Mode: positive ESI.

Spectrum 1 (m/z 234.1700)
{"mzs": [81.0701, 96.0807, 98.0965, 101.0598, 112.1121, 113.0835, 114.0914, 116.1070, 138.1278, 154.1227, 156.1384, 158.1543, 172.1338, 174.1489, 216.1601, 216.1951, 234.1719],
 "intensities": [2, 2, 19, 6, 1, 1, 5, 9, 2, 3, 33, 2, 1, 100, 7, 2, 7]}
The ion is C11H24NO4+. Likely class: Carboxylic acids and derivatives. Estimated probability 1.00. Retention 78 s.
Fragment ions: 234.1719 precursor | 216.1601 C11H22NO3+ loss of H2O | 174.1489 C9H20NO2+ loss of C2H4O2 | 156.1384 C9H18NO+ loss of C2H6O3 | 116.1070 C6H14NO+ | 114.0914 C6H12NO+ | 101.0598 C5H9O2+ | 98.0965 C6H12N+

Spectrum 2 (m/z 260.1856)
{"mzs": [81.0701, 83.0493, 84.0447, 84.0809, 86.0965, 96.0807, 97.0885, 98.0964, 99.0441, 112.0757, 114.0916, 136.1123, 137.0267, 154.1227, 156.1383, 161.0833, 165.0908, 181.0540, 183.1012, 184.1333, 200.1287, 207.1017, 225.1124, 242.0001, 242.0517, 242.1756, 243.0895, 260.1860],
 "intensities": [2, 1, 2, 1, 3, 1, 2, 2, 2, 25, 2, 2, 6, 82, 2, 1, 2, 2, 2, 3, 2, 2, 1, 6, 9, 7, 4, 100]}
The ion is C13H26NO4+. Estimated probability 0.91. Retention 80 s.
Fragment ions: 260.1860 precursor | 242.1756 C13H24NO3+ loss of H2O | 154.1227 C9H16NO+ | 112.0757 C6H10NO+

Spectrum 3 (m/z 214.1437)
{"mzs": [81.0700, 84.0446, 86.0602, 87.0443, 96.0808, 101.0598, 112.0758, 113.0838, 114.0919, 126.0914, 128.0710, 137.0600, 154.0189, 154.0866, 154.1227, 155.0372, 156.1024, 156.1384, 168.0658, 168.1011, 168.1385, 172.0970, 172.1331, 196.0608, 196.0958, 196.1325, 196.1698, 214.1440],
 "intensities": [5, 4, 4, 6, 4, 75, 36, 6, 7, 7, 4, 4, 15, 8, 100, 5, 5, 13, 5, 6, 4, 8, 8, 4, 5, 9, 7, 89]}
The ion is C11H20NO3+. Estimated probability 1.00. Retention 81 s.
Fragment ions: 214.1440 precursor | 196.1325 C11H18NO2+ loss of H2O | 172.1331 C9H18NO2+ loss of C2H2O | 172.0970 C8H14NO3+ loss of C3H6 | 168.1385 C10H18NO+ loss of CH2O2 | 168.1011 C9H14NO2+ loss of C2H6O | 156.1384 C9H18NO+ loss of C2H2O2 | 156.1024 C8H14NO2+ loss of C3H6O | 154.1227 C9H16NO+ loss of C2H4O2 | 154.0866 C8H12NO2+ loss of C3H8O | 128.0710 C6H10NO2+ loss of C5H10O | 126.0914 C7H12NO+ loss of C4H8O2 | 114.0919 C6H12NO+ | 112.0758 C6H10NO+ | 101.0598 C5H9O2+ | 87.0443 C4H7O2+ | 84.0446 C4H6NO+ | 81.0700 C6H9+

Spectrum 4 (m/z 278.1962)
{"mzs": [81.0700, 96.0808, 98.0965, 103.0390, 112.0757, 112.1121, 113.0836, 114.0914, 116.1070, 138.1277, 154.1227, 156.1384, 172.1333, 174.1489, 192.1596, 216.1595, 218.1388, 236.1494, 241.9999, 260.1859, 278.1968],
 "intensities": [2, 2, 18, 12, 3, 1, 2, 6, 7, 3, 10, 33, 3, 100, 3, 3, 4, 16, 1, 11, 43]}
Ion C13H28NO5+, likely [M+H]+ of C13H27NO5; structure open. Likely class: Carboxylic acids and derivatives. Estimated probability 0.90. Retention 82 s.
Fragment ions: 278.1968 precursor | 260.1859 C13H26NO4+ loss of H2O | 236.1494 C10H22NO5+ loss of C3H6 | 218.1388 C10H20NO4+ loss of C3H8O | 174.1489 C9H20NO2+ | 156.1384 C9H18NO+ | 116.1070 C6H14NO+ | 114.0914 C6H12NO+ | 103.0390 C4H7O3+ | 98.0965 C6H12N+

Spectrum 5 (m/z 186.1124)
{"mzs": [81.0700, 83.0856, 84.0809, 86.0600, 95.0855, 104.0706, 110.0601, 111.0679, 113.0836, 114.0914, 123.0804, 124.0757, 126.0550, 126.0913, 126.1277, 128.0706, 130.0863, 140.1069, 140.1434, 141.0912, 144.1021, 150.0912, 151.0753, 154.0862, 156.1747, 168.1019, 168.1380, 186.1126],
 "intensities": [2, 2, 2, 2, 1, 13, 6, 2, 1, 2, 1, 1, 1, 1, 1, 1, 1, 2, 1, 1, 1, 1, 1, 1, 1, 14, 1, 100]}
The ion is C9H16NO3+. Estimated probability 1.00. Retention 82 s.
Fragment ions: 186.1126 precursor | 168.1019 C9H14NO2+ loss of H2O | 154.0862 C8H12NO2+ loss of CH4O | 151.0753 C9H11O2+ loss of H2O + NH3 | 150.0912 C9H12NO+ loss of 2 H2O | 144.1021 C7H14NO2+ loss of C2H2O | 141.0912 C8H13O2+ loss of CH3NO | 140.1069 C8H14NO+ loss of CH2O2 | 130.0863 C6H12NO2+ loss of C3H4O | 128.0706 C6H10NO2+ loss of C3H6O | 126.0913 C7H12NO+ loss of C2H4O2 | 126.0550 C6H8NO2+ loss of C3H8O | 124.0757 C7H10NO+ loss of C2H6O2 | 123.0804 C8H11O+ loss of CH5NO2 | 114.0914 C6H12NO+ loss of C3H4O2 | 110.0601 C6H8NO+ loss of C3H8O2 | 104.0706 C4H10NO2+ loss of C5H6O | 95.0855 C7H11+ loss of C2H5NO3 | 86.0600 C4H8NO+ | 84.0809 C5H10N+ | 83.0856 C6H11+ | 81.0700 C6H9+

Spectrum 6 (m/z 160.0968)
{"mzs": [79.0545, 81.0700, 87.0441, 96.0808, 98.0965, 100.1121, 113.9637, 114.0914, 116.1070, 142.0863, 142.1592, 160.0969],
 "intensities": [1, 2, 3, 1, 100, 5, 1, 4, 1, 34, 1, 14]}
Ion C7H14NO3+, likely [M+H]+ of C7H13NO3; structure open. Estimated probability 0.93. Retention 86 s.
Fragment ions: 160.0969 precursor | 142.0863 C7H12NO2+ loss of H2O | 114.0914 C6H12NO+ loss of CH2O2 | 98.0965 C6H12N+ loss of CH2O3
Structure candidates for C7H13NO3 [M+H]+, most likely first: 7-amino-3-oxoheptanoic acid, NCCCCC(=O)CC(=O)O (0.10) | none of these (0.90)

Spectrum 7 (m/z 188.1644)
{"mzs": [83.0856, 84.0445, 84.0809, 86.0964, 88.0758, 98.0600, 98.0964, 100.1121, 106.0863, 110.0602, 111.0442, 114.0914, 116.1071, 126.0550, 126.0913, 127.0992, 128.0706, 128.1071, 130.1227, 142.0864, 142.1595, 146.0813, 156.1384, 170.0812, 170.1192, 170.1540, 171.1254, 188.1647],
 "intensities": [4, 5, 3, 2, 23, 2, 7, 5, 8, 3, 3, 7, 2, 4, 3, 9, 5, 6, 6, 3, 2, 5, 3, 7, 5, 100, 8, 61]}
Ion C10H22NO2+, likely [M+H]+ of C10H21NO2; structure open. Estimated probability 0.84. Retention 90 s.
Fragment ions: 188.1647 precursor | 170.1540 C10H20NO+ loss of H2O | 130.1227 C7H16NO+ loss of C3H6O | 128.1071 C7H14NO+ loss of C3H8O | 114.0914 C6H12NO+ loss of C4H10O | 106.0863 C4H12NO2+ loss of C6H10 | 100.1121 C6H14N+ loss of C4H8O2 | 98.0964 C6H12N+ loss of C4H10O2 | 88.0758 C4H10NO+ | 84.0445 C4H6NO+ | 83.0856 C6H11+

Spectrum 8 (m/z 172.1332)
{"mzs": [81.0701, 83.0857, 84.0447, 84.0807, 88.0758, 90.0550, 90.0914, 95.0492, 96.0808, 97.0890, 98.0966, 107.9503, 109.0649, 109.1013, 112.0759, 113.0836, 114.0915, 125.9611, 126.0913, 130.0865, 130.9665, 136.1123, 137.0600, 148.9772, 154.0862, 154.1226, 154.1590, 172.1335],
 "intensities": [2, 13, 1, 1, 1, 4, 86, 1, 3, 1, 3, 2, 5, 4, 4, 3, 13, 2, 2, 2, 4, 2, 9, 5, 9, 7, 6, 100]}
The ion is C9H18NO2+. Estimated probability 1.00. Retention 99 s.
Fragment ions: 172.1335 precursor | 154.1226 C9H16NO+ loss of H2O | 114.0915 C6H12NO+ loss of C3H6O | 112.0759 C6H10NO+ loss of C3H8O | 109.1013 C8H13+ loss of CH5NO2 | 109.0649 C7H9O+ loss of C2H9NO | 96.0808 C6H10N+ loss of C3H8O2 | 90.0914 C4H12NO+ loss of C5H6O | 90.0550 C3H8NO2+ loss of C6H10 | 83.0857 C6H11+ loss of C3H7NO2

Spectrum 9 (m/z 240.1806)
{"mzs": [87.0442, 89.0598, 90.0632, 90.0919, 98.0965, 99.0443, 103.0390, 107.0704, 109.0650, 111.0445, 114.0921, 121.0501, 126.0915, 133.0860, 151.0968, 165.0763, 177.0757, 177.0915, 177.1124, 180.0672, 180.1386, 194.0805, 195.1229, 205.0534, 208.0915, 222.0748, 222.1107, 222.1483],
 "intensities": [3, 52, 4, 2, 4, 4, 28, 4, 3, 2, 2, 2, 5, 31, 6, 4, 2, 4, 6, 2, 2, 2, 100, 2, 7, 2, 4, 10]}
Ion C10H26NO5+, likely [M+NH4]+ of C10H22O5; structure open. Estimated probability 0.91. Retention 107 s.
Fragment ions: 195.1229 C8H19O5+ loss of C2H7N | 177.1124 C8H17O4+ loss of C2H9NO | 151.0968 C6H15O4+ loss of C4H11NO | 107.0704 C4H11O3+ | 103.0390 C4H7O3+ | 99.0443 C5H7O2+ | 89.0598 C4H9O2+
Structure candidates for C10H22O5 [M+NH4]+, most likely first: 3,6,9,12-Tetraoxatetradecan-1-ol, CCOCCOCCOCCOCCO (0.43) | none of these (0.57)

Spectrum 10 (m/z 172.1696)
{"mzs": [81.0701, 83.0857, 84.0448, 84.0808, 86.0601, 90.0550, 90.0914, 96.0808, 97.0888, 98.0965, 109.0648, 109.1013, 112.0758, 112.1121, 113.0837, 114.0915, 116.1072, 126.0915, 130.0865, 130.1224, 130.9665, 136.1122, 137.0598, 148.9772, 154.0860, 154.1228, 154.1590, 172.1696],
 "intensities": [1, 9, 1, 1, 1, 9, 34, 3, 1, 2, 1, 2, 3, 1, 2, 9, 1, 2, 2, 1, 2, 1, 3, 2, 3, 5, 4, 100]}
Ion C10H22NO+, likely [M+H]+ of C10H21NO; structure open. Estimated probability 0.92. Retention 108 s.
Fragment ions: 172.1696 precursor | 154.1590 C10H20N+ loss of H2O | 114.0915 C6H12NO+ loss of C4H10 | 109.1013 C8H13+ loss of C2H9NO | 98.0965 C6H12N+ loss of C4H10O | 90.0914 C4H12NO+ loss of C6H10 | 83.0857 C6H11+ loss of C4H11NO

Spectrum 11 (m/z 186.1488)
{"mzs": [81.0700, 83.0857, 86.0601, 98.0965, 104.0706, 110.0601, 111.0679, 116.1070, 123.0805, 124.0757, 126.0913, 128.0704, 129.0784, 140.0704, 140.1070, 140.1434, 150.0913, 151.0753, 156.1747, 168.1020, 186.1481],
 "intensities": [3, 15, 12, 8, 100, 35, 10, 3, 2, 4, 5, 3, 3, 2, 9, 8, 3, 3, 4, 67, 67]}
Ion C10H20NO2+, likely [M+H]+ of C10H19NO2; structure open. Estimated probability 0.94. Retention 110 s.
Fragment ions: 186.1481 precursor | 140.1434 C9H18N+ loss of CH2O2 | 140.1070 C8H14NO+ loss of C2H6O | 126.0913 C7H12NO+ loss of C3H8O | 104.0706 C4H10NO2+ loss of C6H10 | 98.0965 C6H12N+ loss of C4H8O2 | 86.0601 C4H8NO+ | 83.0857 C6H11+

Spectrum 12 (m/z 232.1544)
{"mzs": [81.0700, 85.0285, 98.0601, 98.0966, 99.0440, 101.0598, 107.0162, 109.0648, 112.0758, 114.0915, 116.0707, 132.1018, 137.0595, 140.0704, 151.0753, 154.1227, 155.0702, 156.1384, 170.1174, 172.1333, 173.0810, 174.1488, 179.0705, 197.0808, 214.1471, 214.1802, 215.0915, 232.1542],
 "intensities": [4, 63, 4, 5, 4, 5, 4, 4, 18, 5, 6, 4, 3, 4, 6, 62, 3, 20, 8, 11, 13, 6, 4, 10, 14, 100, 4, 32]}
acylcarnitine; CAR 4:0; C11H21NO4; [M+H]+. Retention 114 s.
Fragment ions: 232.1542 precursor | 174.1488 C9H20NO2+ loss of C2H2O2 | 173.0810 C8H13O4+ loss of C3H9N | 172.1333 C9H18NO2+ loss of C2H4O2 | 170.1174 C9H16NO2+ loss of C2H6O2 | 156.1384 C9H18NO+ loss of C2H4O3 | 154.1227 C9H16NO+ loss of C2H6O3 | 151.0753 C9H11O2+ loss of C2H11NO2 | 116.0707 C5H10NO2+ | 114.0915 C6H12NO+ | 112.0758 C6H10NO+ | 101.0598 C5H9O2+ | 98.0966 C6H12N+ | 85.0285 C4H5O2+ | 81.0700 C6H9+

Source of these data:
Source given for the study: environmental samples
MS platform: Q Exactive
Study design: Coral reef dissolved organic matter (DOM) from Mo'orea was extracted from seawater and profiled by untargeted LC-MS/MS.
Material: seawater DOM (PPL extract)
Setting: coral reef, Mo'orea
Method: Q Exactive LC-MS/MS, PPL extract
Study: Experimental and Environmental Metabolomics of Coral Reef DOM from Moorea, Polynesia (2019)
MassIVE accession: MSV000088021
